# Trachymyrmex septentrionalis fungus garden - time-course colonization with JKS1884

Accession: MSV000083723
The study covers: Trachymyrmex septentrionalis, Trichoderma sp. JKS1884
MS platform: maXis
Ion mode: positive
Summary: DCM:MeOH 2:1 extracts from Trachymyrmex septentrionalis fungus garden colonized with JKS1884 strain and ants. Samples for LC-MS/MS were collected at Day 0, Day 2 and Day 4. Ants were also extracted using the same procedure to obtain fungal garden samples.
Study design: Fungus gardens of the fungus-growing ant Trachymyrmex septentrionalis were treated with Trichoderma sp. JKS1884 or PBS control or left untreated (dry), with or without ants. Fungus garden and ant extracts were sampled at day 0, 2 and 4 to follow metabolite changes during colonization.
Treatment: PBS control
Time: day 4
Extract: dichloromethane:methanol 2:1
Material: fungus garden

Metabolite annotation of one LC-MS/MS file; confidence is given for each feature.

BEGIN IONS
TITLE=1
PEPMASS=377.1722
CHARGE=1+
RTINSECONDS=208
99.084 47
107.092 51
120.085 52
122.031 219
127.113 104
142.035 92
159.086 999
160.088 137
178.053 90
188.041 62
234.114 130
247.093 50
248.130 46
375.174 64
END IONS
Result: Likely formula C16H28N2O6S ([M+H]+, ion C16H29N2O6S+). Likely class: Carboxylic acids and derivatives. Confidence 0.93.
Peak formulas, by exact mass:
  m/z 248.130 C14H18NO3+ loss of C2H11NO3S
  m/z 247.093 C9H15N2O6+ loss of C7H14S
  m/z 234.114 C13H16NO3+ loss of C3H13NO3S
  m/z 159.086 C8H15OS+
  m/z 142.035 C2H8NO6+
  m/z 127.113 C8H15O+
  m/z 120.085 C5H14NS+
Structure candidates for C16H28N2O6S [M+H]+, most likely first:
  CCCCCC(=O)CCSCC(NC(=O)CCC(N)C(=O)O)C(=O)O (in silico) 19%
  something else 81%

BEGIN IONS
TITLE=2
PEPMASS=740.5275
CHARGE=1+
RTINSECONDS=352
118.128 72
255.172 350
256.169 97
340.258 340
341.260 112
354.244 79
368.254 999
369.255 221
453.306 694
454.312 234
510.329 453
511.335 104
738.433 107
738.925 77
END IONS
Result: Likely formula C37H69N7O8 ([M+H]+, ion C37H70N7O8+). Confidence 0.90.
Peak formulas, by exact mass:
  m/z 369.255 C23H33N2O2+
  m/z 340.258 C13H34N5O5+
  m/z 255.172 C13H23N2O3+

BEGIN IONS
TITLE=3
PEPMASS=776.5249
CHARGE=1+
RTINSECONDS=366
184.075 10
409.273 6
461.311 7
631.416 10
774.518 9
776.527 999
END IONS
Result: Fragments are those of a phosphatidylcholine. Mass fits PC 36:7, C44H74NO8P, as [M+H]+.
Peak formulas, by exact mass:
  m/z 776.527 C44H75NO8P+ (precursor)
  m/z 631.416 C37H60O6P+ loss of C7H15NO2
  m/z 184.075 C5H15NO4P+

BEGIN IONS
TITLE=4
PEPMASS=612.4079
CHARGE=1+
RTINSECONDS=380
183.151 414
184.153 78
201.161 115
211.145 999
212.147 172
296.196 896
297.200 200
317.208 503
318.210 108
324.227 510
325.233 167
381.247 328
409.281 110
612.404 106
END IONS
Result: The ion is C29H54N7O7+. Confidence 0.90.
Peak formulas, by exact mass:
  m/z 612.404 C29H54N7O7+ (precursor)
  m/z 381.247 C14H33N6O6+
  m/z 317.208 C15H29N2O5+
  m/z 211.145 C11H19N2O2+
  m/z 201.161 C10H21N2O2+
  m/z 183.151 C10H19N2O+

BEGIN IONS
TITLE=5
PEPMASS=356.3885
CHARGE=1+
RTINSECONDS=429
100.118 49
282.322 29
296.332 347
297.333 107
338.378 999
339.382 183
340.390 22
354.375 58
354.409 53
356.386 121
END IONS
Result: Likely formula C23H49NO ([M+H]+, ion C23H50NO+). Confidence 0.94.
Peak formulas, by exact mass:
  m/z 338.378 C23H48N+ loss of H2O
  m/z 296.332 C20H42N+ loss of C3H8O

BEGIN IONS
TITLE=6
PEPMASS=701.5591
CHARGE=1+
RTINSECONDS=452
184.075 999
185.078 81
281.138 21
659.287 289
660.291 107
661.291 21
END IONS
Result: Fragments are those of a sphingomyelin. Mass fits SM 34:2;O2, C39H77N2O6P, as [M+H]+. Sum composition; the individual chains are not resolved.
Peak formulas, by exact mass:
  m/z 184.075 C5H15NO4P+

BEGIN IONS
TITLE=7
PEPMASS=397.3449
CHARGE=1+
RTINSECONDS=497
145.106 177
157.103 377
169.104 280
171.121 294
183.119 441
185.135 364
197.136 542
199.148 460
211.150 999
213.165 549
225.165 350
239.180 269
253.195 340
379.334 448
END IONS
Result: The ion is C28H45O+. Likely class: Steroids and steroid derivatives. Confidence 1.00.
Peak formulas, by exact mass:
  m/z 253.195 C19H25+ loss of C9H20O
  m/z 239.180 C18H23+ loss of C10H22O
  m/z 225.165 C17H21+ loss of C11H24O
  m/z 213.165 C16H21+ loss of C12H24O
  m/z 211.150 C16H19+ loss of C12H26O
  m/z 199.148 C15H19+ loss of C13H26O
  m/z 183.119 C14H15+
  m/z 157.103 C12H13+

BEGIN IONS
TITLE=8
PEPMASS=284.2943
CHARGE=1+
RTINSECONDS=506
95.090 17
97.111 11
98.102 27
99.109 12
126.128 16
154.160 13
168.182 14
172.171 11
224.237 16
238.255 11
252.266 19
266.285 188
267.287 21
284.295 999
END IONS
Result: Likely formula C18H37NO ([M+H]+, ion C18H38NO+). Confidence 0.92.
Peak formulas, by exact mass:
  m/z 284.295 C18H38NO+ (precursor)
  m/z 266.285 C18H36N+ loss of H2O
  m/z 238.255 C16H32N+ loss of C2H6O
  m/z 224.237 C15H30N+ loss of C3H8O
  m/z 172.171 C10H22NO+ loss of C8H16
  m/z 154.160 C10H20N+ loss of C8H18O
  m/z 126.128 C8H16N+ loss of C10H22O
Structure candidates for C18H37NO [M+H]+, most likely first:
  N-octadecylidenehydroxylamine, CCCCCCCCCCCCCCCCCC=NO 32%
  N-octadecan-2-ylidenehydroxylamine, CCCCCCCCCCCCCCCCC(C)=NO 13%
  something else 55%

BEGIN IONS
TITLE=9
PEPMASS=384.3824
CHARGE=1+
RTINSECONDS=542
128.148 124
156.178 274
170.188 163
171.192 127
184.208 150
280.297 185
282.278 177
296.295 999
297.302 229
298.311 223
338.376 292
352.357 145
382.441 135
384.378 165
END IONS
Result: The ion is C24H50NO2+. Confidence 0.92.
Peak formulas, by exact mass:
  m/z 352.357 C23H46NO+ loss of CH4O
  m/z 298.311 C19H40NO+ loss of C5H10O
  m/z 296.295 C19H38NO+ loss of C5H12O
  m/z 184.208 C12H26N+
